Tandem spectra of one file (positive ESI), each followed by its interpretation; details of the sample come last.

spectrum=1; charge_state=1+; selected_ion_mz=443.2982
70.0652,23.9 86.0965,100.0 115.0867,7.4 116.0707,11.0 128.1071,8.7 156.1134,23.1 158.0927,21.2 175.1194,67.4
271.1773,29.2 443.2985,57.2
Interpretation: C20H39N6O5+; most likely C20H38N6O5 as [M+H]+. No structure assigned. Eluted at 247 s.
Annotated peaks: 70.0652 C4H8N+; 86.0965 C5H12N+; 115.0867 C5H11N2O+; 116.0707 C5H10NO2+; 128.1071 C7H14NO+; 156.1134 C7H14N3O+; 158.0927 C6H12N3O2+; 175.1194 C6H15N4O2+; 271.1773 C12H23N4O3+; 443.2985 C20H39N6O5+ (precursor)
Structure candidates for C20H38N6O5 [M+H]+, most likely first: Leupeptin acid, CC(=O)NC(CC(C)C)C(=O)NC(CC(C)C)C(=O)NC(CCCN=C(N)N)C(=O)O, p=0.30; something else, p=0.70

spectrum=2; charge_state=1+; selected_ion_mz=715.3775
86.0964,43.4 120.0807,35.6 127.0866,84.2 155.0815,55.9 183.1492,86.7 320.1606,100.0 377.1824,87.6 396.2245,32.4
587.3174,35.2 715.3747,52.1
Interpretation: C34H51N8O9+; most likely C34H50N8O9 as [M+H]+. No structure assigned. Class: Polypeptides. Eluted at 271 s.
Annotated peaks: 86.0964 C5H12N+; 120.0807 C8H10N+; 183.1492 C10H19N2O+; 320.1606 C16H22N3O4+; 715.3747 C34H51N8O9+ (precursor)

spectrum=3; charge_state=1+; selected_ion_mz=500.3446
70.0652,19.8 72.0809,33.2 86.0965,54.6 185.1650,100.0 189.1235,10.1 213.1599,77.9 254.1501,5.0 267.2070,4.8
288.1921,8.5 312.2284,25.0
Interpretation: C24H46N5O6+; most likely C24H45N5O6 as [M+H]+. No structure assigned. Eluted at 249 s.
Annotated peaks: 70.0652 C4H8N+; 72.0809 C4H10N+; 86.0965 C5H12N+; 185.1650 C10H21N2O+; 189.1235 C8H17N2O3+; 213.1599 C11H21N2O2+; 254.1501 C12H20N3O3+; 267.2070 C15H27N2O2+; 288.1921 C13H26N3O4+; 312.2284 C16H30N3O3+
Structure candidates for C24H45N5O6 [M+H]+, most likely first: CC(C)CC(N)C(=O)NC(C(=O)NC(C(=O)NC(CC(C)C)C(=O)NCC(=O)O)C(C)C)C(C)C (in silico), p=0.06; CCC(C)C(NC(=O)C(N)C(C)C)C(=O)NC(C(=O)NC(C(=O)NCC(=O)O)C(C)CC)C(C)C, p=0.04; something else, p=0.90

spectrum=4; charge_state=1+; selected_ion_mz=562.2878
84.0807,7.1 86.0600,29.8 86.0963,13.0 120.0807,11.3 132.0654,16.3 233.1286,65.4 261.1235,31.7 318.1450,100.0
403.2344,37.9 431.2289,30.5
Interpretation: C27H40N5O8+; most likely C27H39N5O8 as [M+H]+. No structure assigned. Class: Polypeptides. Eluted at 257 s.
Annotated peaks: 84.0807 C5H10N+; 86.0600 C4H8NO+; 86.0963 C5H12N+; 120.0807 C8H10N+; 132.0654 C5H10NO3+; 233.1286 C13H17N2O2+; 261.1235 C14H17N2O3+; 318.1450 C16H20N3O4+; 431.2289 C22H31N4O5+

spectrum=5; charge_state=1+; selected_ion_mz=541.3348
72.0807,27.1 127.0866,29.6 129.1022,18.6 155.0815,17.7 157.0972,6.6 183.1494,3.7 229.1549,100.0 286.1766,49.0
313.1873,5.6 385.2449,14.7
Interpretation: C25H45N6O7+; most likely C25H44N6O7 as [M+H]+. No structure assigned. Class: Polypeptides. Eluted at 254 s.
Annotated peaks: 72.0807 C4H10N+; 129.1022 C6H13N2O+; 157.0972 C7H13N2O2+; 229.1549 C11H21N2O3+; 286.1766 C13H24N3O4+; 313.1873 C14H25N4O4+; 385.2449 C18H33N4O5+

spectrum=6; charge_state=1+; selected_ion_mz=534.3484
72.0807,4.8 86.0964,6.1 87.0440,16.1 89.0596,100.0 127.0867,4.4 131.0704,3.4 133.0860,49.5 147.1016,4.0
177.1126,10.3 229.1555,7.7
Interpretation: The ion is C23H52NO12+. Class: Organooxygen compounds. Eluted at 260 s.
Annotated peaks: 87.0440 C4H7O2+; 89.0596 C4H9O2+; 133.0860 C6H13O3+; 147.1016 C7H15O3+; 177.1126 C8H17O4+

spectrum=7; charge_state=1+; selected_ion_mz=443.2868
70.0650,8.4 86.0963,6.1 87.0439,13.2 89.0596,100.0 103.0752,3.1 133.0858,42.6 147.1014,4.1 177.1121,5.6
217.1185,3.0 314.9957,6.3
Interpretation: C20H43O10+; most likely C20H42O10 as [M+H]+. No structure assigned. Class: Organooxygen compounds. Eluted at 265 s.
Annotated peaks: 87.0439 C4H7O2+; 89.0596 C4H9O2+; 133.0858 C6H13O3+; 147.1014 C7H15O3+; 177.1121 C8H17O4+

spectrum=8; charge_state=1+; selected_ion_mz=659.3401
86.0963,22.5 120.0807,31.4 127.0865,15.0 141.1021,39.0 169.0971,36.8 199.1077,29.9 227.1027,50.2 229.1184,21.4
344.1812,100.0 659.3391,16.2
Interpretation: C32H47N6O9+; most likely C32H46N6O9 as [M+H]+. No structure assigned. Class: Carboxylic acids and derivatives. Eluted at 269 s.
Annotated peaks: 86.0963 C5H12N+; 120.0807 C8H10N+; 141.1021 C7H13N2O+; 169.0971 C8H13N2O2+; 199.1077 C9H15N2O3+; 227.1027 C10H15N2O4+; 229.1184 C10H17N2O4+; 344.1812 C15H26N3O6+; 659.3391 C32H47N6O9+ (precursor)
Structure candidates for C32H46N6O9 [M+H]+, most likely first: CC(N)C(=O)N1CCCC1C(=O)NC(Cc1ccccc1)C(=O)N1CCCC1C(=O)NC(CCC(=O)O)C(=O)NC(C(=O)O)C(C)C (in silico), p=0.23; something else, p=0.77

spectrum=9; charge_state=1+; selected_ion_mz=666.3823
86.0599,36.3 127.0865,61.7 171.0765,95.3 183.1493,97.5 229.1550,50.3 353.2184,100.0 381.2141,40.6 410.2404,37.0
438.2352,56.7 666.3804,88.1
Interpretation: C31H52N7O9+; most likely C31H51N7O9 as [M+H]+. No structure assigned. Eluted at 253 s.
Annotated peaks: 86.0599 C4H8NO+; 171.0765 C7H11N2O3+; 183.1493 C10H19N2O+; 229.1550 C11H21N2O3+; 381.2141 C18H29N4O5+; 438.2352 C20H32N5O6+; 666.3804 C31H52N7O9+ (precursor)

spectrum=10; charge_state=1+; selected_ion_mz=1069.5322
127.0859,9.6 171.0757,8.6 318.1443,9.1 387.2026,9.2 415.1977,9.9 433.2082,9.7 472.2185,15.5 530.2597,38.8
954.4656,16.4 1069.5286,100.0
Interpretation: No confident match or formula. Eluted at 263 s.

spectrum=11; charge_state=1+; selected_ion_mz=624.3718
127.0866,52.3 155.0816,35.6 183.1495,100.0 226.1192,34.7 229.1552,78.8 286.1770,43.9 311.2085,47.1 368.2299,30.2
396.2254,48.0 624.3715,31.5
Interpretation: C29H50N7O8+; most likely C29H49N7O8 as [M+H]+. No structure assigned. Class: Polypeptides. Eluted at 252 s.
Annotated peaks: 183.1495 C10H19N2O+; 226.1192 C10H16N3O3+; 229.1552 C11H21N2O3+; 311.2085 C15H27N4O3+; 368.2299 C17H30N5O4+; 396.2254 C18H30N5O5+; 624.3715 C29H50N7O8+ (precursor)

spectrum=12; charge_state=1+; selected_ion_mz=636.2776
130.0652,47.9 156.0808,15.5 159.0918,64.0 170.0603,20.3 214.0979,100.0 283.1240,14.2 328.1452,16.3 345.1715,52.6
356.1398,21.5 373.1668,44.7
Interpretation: C31H38N7O8+; most likely C31H37N7O8 as [M+H]+. No structure assigned. Class: Polypeptides. Eluted at 254 s.
Annotated peaks: 130.0652 C9H8N+; 156.0808 C11H10N+; 159.0918 C10H11N2+; 170.0603 C11H8NO+; 214.0979 C12H12N3O+; 356.1398 C22H18N3O2+; 373.1668 C22H21N4O2+
Structure candidates for C31H37N7O8 [M+H]+, most likely first: CC(O)C(NC(=O)C(CO)NC(=O)CNC(=O)C(Cc1c[nH]c2ccccc12)NC(=O)C(N)Cc1c[nH]c2ccccc12)C(=O)O (in silico), p=0.19; something else, p=0.81

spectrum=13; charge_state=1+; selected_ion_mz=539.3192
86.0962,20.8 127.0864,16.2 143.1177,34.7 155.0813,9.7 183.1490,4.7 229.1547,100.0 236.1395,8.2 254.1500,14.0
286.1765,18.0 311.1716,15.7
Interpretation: C25H43N6O7+; most likely C25H42N6O7 as [M+H]+. No structure assigned. Eluted at 261 s.
Annotated peaks: 86.0962 C5H12N+; 143.1177 C7H15N2O+; 183.1490 C10H19N2O+; 229.1547 C11H21N2O3+; 236.1395 C12H18N3O2+; 254.1500 C12H20N3O3+; 286.1765 C13H24N3O4+; 311.1716 C14H23N4O4+

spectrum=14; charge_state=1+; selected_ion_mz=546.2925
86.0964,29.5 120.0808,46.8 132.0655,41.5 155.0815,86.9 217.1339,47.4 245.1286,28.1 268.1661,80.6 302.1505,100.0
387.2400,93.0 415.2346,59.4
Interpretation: C27H40N5O7+; most likely C27H39N5O7 as [M+H]+. No structure assigned. Eluted at 259 s.
Annotated peaks: 86.0964 C5H12N+; 120.0808 C8H10N+; 132.0655 C5H10NO3+; 217.1339 C13H17N2O+; 245.1286 C14H17N2O2+; 268.1661 C13H22N3O3+; 302.1505 C16H20N3O3+; 387.2400 C21H31N4O3+; 415.2346 C22H31N4O4+

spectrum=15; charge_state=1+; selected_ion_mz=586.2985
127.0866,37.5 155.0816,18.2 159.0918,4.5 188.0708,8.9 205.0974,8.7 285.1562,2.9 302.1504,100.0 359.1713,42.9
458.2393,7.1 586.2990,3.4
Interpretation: C28H40N7O7+; most likely C28H39N7O7 as [M+H]+. No structure assigned. Class: Polypeptides. Eluted at 254 s.
Annotated peaks: 159.0918 C10H11N2+; 188.0708 C11H10NO2+; 205.0974 C11H13N2O2+; 302.1504 C16H20N3O3+; 359.1713 C18H23N4O4+; 458.2393 C23H32N5O5+; 586.2990 C28H40N7O7+ (precursor)

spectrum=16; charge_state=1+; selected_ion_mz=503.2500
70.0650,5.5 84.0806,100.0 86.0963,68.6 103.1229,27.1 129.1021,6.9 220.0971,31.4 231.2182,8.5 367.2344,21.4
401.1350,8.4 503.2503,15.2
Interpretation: C25H35N4O7+; most likely C25H34N4O7 as [M+H]+. No structure assigned. Eluted at 250 s.
Annotated peaks: 70.0650 C4H8N+; 84.0806 C5H10N+; 86.0963 C5H12N+; 103.1229 C5H15N2+; 129.1021 C6H13N2O+; 220.0971 C12H14NO3+; 231.2182 C11H27N4O+; 367.2344 C18H31N4O4+; 401.1350 C20H21N2O7+; 503.2503 C25H35N4O7+ (precursor)
Structure candidates for C25H34N4O7 [M+H]+, most likely first: NCCCCCNC(=O)C(CCCCNC(=O)c1cccc(O)c1O)NC(=O)c1cccc(O)c1O (in silico), p=0.12; CNCCCCNC(=O)C(CCCCNC(=O)c1cccc(O)c1O)NC(=O)c1cccc(O)c1O (in silico), p=0.08; something else, p=0.80

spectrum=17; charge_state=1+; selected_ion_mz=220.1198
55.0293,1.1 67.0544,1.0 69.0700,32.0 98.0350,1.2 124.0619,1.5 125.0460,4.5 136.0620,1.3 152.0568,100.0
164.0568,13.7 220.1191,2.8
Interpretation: C10H14N5O+; most likely C10H13N5O as [M+H]+. No structure assigned. Eluted at 270 s.
Annotated peaks: 69.0700 C5H9+; 125.0460 C4H5N4O+ (loss of C6H9N); 152.0568 C5H6N5O+ (loss of C5H8); 164.0568 C6H6N5O+ (loss of C4H8); 220.1191 C10H14N5O+ (precursor)
Structure candidates for C10H13N5O [M+H]+, most likely first: 8-oxo-isopentenyladenine, CC(C)=CCNc1ncnc2[nH]c(=O)[nH]c12, p=0.42; 6-(3-methylbut-2-enylimino)-3,5-dihydropurin-2-one, CC(C)=CCN=C1NC(=O)NC2=NC=NC21, p=0.18; something else, p=0.40

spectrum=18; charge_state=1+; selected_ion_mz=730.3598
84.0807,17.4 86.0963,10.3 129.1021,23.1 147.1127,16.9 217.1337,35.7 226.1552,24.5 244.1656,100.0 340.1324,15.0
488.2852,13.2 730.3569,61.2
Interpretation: C35H52N7O8S+; most likely C35H51N7O8S as [M+H]+. No structure assigned. Eluted at 261 s.
Annotated peaks: 84.0807 C5H10N+; 86.0963 C5H12N+; 129.1021 C6H13N2O+; 147.1127 C6H15N2O2+; 217.1337 C13H17N2O+; 226.1552 C11H20N3O2+; 244.1656 C11H22N3O3+; 730.3569 C35H52N7O8S+ (precursor)
Structure candidates for C35H51N7O8S [M+H]+, most likely first: CSCCC(NC(=O)C1CCC(=O)N1)C(=O)N1CCCC1C(=O)NC(Cc1ccccc1)C(=O)N1CCCC1C(=O)NC(CCCCN)C(=O)O (in silico), p=0.23; something else, p=0.77

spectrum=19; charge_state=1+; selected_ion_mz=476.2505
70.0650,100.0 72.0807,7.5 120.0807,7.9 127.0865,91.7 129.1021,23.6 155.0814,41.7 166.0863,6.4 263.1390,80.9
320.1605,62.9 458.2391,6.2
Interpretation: C23H34N5O6+; most likely C23H33N5O6 as [M+H]+. No structure assigned. Class: Polypeptides. Eluted at 248 s.
Annotated peaks: 70.0650 C4H8N+; 72.0807 C4H10N+; 120.0807 C8H10N+; 129.1021 C6H13N2O+; 166.0863 C9H12NO2+; 263.1390 C14H19N2O3+; 320.1605 C16H22N3O4+; 458.2391 C23H32N5O5+ (loss of H2O)
Structure candidates for C23H33N5O6 [M+H]+, most likely first: CC(C)C(NC(=O)CN)C(=O)N1CCCC1C(=O)NCC(=O)NC(Cc1ccccc1)C(=O)O (in silico), p=0.18; something else, p=0.82

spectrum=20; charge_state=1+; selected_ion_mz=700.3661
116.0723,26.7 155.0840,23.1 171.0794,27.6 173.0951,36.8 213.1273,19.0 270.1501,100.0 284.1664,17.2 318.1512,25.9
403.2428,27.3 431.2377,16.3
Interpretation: The ion is C34H50N7O9+. Another ion of the same compound would help confirm this. Eluted at 271 s.
Annotated peaks: 171.0794 C10H9N3+•; 173.0951 C10H11N3+•; 213.1273 C15H17O+; 270.1501 C17H20NO2+

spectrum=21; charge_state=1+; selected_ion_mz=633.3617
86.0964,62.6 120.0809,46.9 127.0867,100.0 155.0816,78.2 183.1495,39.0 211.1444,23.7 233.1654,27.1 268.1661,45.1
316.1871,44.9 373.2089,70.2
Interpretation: C31H49N6O8+; most likely C31H48N6O8 as [M+H]+. No structure assigned. Eluted at 273 s.
Annotated peaks: 86.0964 C5H12N+; 120.0809 C8H10N+; 183.1495 C10H19N2O+; 211.1444 C11H19N2O2+; 233.1654 C14H21N2O+; 268.1661 C13H22N3O3+; 316.1871 C14H26N3O5+; 373.2089 C16H29N4O6+

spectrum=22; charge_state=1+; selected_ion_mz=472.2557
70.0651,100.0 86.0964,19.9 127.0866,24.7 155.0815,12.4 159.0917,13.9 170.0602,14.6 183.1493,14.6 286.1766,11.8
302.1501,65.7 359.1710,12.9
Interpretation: C24H34N5O5+; most likely C24H33N5O5 as [M+H]+. No structure assigned. Class: Polypeptides. Eluted at 267 s.
Annotated peaks: 70.0651 C4H8N+; 86.0964 C5H12N+; 159.0917 C10H11N2+; 170.0602 C11H8NO+; 183.1493 C10H19N2O+; 286.1766 C13H24N3O4+; 302.1501 C16H20N3O3+; 359.1710 C18H23N4O4+
Structure candidates for C24H33N5O5 [M+H]+, most likely first: CC(C)CC(N)C(=O)NCC(=O)N1CCCC1C(=O)NC(Cc1c[nH]c2ccccc12)C(=O)O (in silico), p=0.17; CCC(C)C(N)C(=O)NCC(=O)N1CCCC1C(=O)NC(Cc1c[nH]c2ccccc12)C(=O)O (in silico), p=0.03; something else, p=0.80

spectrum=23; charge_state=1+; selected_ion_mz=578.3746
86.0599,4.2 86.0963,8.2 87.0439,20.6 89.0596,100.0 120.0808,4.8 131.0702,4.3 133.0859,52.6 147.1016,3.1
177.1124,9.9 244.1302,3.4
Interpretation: C25H56NO13+; most likely C25H52O13 as [M+NH4]+. No structure assigned. Class: Organooxygen compounds. Eluted at 269 s.
Annotated peaks: 87.0439 C4H7O2+; 89.0596 C4H9O2+; 131.0702 C6H11O3+; 133.0859 C6H13O3+; 177.1124 C8H17O4+
Structure candidates for C25H52O13 [M+NH4]+, most likely first: COCCOCCOCCOCCOCCOCCOCCOCCOCCOCCOCCOCCO, p=0.30; CC(O)COCCOCCOCCOCCOCCOCCOCCOCCOCCOCCOCCO, p=0.13; OCCCOCCOCCOCCOCCOCCOCCOCCOCCOCCOCCOCCO (in silico), p=0.04; something else, p=0.53

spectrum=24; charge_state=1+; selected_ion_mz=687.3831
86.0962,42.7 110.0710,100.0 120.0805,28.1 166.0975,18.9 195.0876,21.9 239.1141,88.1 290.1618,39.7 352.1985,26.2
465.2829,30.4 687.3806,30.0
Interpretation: C33H51N8O8+; most likely C33H50N8O8 as [M+H]+. No structure assigned. Class: Polypeptides. Eluted at 273 s.
Annotated peaks: 86.0962 C5H12N+; 110.0710 C5H8N3+; 120.0805 C8H10N+; 166.0975 C8H12N3O+; 195.0876 C8H11N4O2+; 239.1141 C10H15N4O3+; 290.1618 C14H20N5O2+; 352.1985 C16H26N5O4+; 465.2829 C22H37N6O5+; 687.3806 C33H51N8O8+ (precursor)

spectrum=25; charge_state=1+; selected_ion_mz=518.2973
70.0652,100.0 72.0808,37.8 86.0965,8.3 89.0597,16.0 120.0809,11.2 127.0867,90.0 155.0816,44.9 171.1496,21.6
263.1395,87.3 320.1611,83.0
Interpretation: C26H40N5O6+; most likely C26H39N5O6 as [M+H]+. No structure assigned. Eluted at 260 s.
Annotated peaks: 70.0652 C4H8N+; 72.0808 C4H10N+; 86.0965 C5H12N+; 120.0809 C8H10N+; 171.1496 C9H19N2O+; 263.1395 C14H19N2O3+; 320.1611 C16H22N3O4+
Structure candidates for C26H39N5O6 [M+H]+, most likely first: CC(C)C(N)C(=O)NC(C(=O)NCC(=O)N1CCCC1C(=O)NC(Cc1ccccc1)C(=O)O)C(C)C (in silico), p=0.18; something else, p=0.82

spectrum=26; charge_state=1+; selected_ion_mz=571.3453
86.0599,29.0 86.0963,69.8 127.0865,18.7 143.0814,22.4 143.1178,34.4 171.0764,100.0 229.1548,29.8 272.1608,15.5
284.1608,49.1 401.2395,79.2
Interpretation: C26H47N6O8+; most likely C26H46N6O8 as [M+H]+. No structure assigned. Class: Carboxylic acids and derivatives. Eluted at 249 s.
Annotated peaks: 86.0599 C4H8NO+; 86.0963 C5H12N+; 143.0814 C6H11N2O2+; 143.1178 C7H15N2O+; 171.0764 C7H11N2O3+; 229.1548 C11H21N2O3+; 272.1608 C12H22N3O4+; 284.1608 C13H22N3O4+; 401.2395 C18H33N4O6+

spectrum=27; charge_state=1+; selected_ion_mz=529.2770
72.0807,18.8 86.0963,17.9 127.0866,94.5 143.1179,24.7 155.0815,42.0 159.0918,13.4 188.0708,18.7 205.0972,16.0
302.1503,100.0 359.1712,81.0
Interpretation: C26H37N6O6+; most likely C26H36N6O6 as [M+H]+. No structure assigned. Class: Polypeptides. Eluted at 249 s.
Annotated peaks: 72.0807 C4H10N+; 86.0963 C5H12N+; 143.1179 C7H15N2O+; 159.0918 C10H11N2+; 188.0708 C11H10NO2+; 205.0972 C11H13N2O2+; 302.1503 C16H20N3O3+; 359.1712 C18H23N4O4+
Structure candidates for C26H36N6O6 [M+H]+, most likely first: CC(N)C(=O)NC(C(=O)NCC(=O)N1CCCC1C(=O)NC(Cc1c[nH]c2ccccc12)C(=O)O)C(C)C (in silico), p=0.11; something else, p=0.89

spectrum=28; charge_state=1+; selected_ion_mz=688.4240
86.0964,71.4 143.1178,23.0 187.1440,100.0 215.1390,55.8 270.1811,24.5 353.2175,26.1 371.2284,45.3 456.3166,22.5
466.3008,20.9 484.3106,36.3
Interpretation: C31H58N7O10+; most likely C31H57N7O10 as [M+H]+. No structure assigned. Eluted at 262 s.
Annotated peaks: 86.0964 C5H12N+; 143.1178 C7H15N2O+; 187.1440 C9H19N2O2+; 215.1390 C10H19N2O3+; 270.1811 C13H24N3O3+

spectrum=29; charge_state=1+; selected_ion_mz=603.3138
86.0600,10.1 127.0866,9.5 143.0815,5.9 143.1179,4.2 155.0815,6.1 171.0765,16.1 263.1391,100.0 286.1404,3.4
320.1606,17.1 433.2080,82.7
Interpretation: C29H43N6O8+; most likely C29H42N6O8 as [M+H]+. No structure assigned. Class: Carboxylic acids and derivatives. Eluted at 262 s.
Annotated peaks: 86.0600 C4H8NO+; 143.0815 C6H11N2O2+; 143.1179 C7H15N2O+; 171.0765 C7H11N2O3+; 263.1391 C14H19N2O3+; 320.1606 C16H22N3O4+; 433.2080 C21H29N4O6+

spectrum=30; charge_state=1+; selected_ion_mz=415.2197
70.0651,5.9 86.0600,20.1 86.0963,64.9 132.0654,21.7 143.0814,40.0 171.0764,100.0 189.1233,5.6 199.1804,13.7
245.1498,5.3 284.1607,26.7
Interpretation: C18H31N4O7+; most likely C18H30N4O7 as [M+H]+. No structure assigned. Class: Carboxylic acids and derivatives. Eluted at 245 s.
Annotated peaks: 70.0651 C4H8N+; 86.0600 C4H8NO+; 86.0963 C5H12N+; 132.0654 C5H10NO3+; 143.0814 C6H11N2O2+; 171.0764 C7H11N2O3+; 189.1233 C8H17N2O3+; 199.1804 C11H23N2O+; 245.1498 C11H21N2O4+; 284.1607 C13H22N3O4+
Structure candidates for C18H30N4O7 [M+H]+, most likely first: CC(C)CC(NC(=O)CNC(=O)C1CC(O)CN1)C(=O)N1CC(O)CC1C(=O)O (in silico), p=0.07; CC(=O)NC(C)C(=O)NCC(=O)NC(CC(C)C)C(=O)N1CC(O)CC1C(=O)O (in silico), p=0.03; something else, p=0.90

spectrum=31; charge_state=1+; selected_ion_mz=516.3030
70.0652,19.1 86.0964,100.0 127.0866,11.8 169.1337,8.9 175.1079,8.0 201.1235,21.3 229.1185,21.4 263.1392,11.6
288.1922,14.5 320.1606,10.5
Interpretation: C23H42N5O8+; most likely C23H41N5O8 as [M+H]+. No structure assigned. Class: Polypeptides. Eluted at 251 s.
Annotated peaks: 70.0652 C4H8N+; 86.0964 C5H12N+; 169.1337 C9H17N2O+; 175.1079 C7H15N2O3+; 201.1235 C9H17N2O3+; 229.1185 C10H17N2O4+; 263.1392 C14H19N2O3+; 288.1922 C13H26N3O4+; 320.1606 C18H24O5+•

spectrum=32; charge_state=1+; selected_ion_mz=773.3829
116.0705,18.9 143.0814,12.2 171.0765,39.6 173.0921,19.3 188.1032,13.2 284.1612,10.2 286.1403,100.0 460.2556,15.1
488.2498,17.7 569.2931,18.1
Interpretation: C36H53N8O11+; most likely C36H52N8O11 as [M+H]+. No structure assigned. Class: Carboxylic acids and derivatives. Eluted at 250 s.
Annotated peaks: 116.0705 C5H10NO2+; 143.0814 C6H11N2O2+; 171.0765 C7H11N2O3+; 173.0921 C7H13N2O3+; 188.1032 C7H14N3O3+; 569.2931 C25H41N6O9+

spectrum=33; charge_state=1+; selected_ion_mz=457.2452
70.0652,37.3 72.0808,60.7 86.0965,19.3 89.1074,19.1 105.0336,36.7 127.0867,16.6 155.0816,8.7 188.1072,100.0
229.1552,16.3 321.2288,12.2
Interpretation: C24H33N4O5+; most likely C24H32N4O5 as [M+H]+. No structure assigned. Class: Benzene and substituted derivatives. Eluted at 256 s.
Annotated peaks: 70.0652 C4H8N+; 72.0808 C4H10N+; 86.0965 C5H12N+; 89.1074 C4H13N2+; 105.0336 C7H5O+; 188.1072 C12H14NO+; 229.1552 C11H21N2O3+; 321.2288 C17H29N4O2+
Structure candidates for C24H32N4O5 [M+H]+, most likely first: NCCCCNC(=O)C(CCCCNC(=O)c1ccccc1)NC(=O)c1cccc(O)c1O (in silico), p=0.16; something else, p=0.84

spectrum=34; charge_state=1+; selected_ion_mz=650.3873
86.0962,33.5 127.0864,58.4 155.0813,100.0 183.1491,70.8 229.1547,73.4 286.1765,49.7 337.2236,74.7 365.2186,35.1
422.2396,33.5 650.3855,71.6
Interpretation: C31H52N7O8+; most likely C31H51N7O8 as [M+H]+. No structure assigned. Class: Polypeptides. Eluted at 270 s.
Annotated peaks: 86.0962 C5H12N+; 183.1491 C10H19N2O+; 229.1547 C11H21N2O3+; 422.2396 C20H32N5O5+; 650.3855 C31H52N7O8+ (precursor)

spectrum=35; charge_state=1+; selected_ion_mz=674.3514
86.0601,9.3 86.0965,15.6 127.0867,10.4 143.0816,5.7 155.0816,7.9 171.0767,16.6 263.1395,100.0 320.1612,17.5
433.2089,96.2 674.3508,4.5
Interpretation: C32H48N7O9+; most likely C32H47N7O9 as [M+H]+. No structure assigned. Eluted at 269 s.
Annotated peaks: 86.0601 C4H8NO+; 86.0965 C5H12N+; 143.0816 C6H11N2O2+; 171.0767 C7H11N2O3+; 263.1395 C14H19N2O3+; 433.2089 C21H29N4O6+; 674.3508 C32H48N7O9+ (precursor)

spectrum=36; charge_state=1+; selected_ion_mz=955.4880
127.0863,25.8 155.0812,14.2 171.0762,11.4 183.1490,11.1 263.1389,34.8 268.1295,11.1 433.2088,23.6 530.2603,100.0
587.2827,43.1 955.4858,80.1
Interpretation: Unassigned. Eluted at 270 s.

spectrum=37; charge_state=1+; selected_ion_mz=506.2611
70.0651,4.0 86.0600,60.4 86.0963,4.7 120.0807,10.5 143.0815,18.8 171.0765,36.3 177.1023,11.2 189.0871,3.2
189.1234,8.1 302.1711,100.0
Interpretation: C24H36N5O7+; most likely C24H35N5O7 as [M+H]+. No structure assigned. Class: Carboxylic acids and derivatives. Eluted at 258 s.
Annotated peaks: 70.0651 C4H8N+; 86.0600 C4H8NO+; 86.0963 C5H12N+; 120.0807 C8H10N+; 143.0815 C6H11N2O2+; 171.0765 C7H11N2O3+; 177.1023 C10H13N2O+; 189.1234 C8H17N2O3+; 302.1711 C13H24N3O5+

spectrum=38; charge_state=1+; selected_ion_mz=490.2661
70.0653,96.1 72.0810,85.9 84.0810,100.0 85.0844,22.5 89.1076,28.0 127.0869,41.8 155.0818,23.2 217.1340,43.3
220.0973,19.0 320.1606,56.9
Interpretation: C24H36N5O6+; most likely C24H35N5O6 as [M+H]+. No structure assigned. Class: Polypeptides. Eluted at 258 s.
Annotated peaks: 70.0653 C4H8N+; 72.0810 C4H10N+; 84.0810 C5H10N+; 89.1076 C4H13N2+; 217.1340 C13H17N2O+; 220.0973 C12H14NO3+; 320.1606 C16H22N3O4+

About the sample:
Organism: Burkholderia
MS platform: Orbitrap ID-X
This injection: extract: XAD resin; medium: 2S4G; method: Orbitrap ID-X LC-MS/MS
Title: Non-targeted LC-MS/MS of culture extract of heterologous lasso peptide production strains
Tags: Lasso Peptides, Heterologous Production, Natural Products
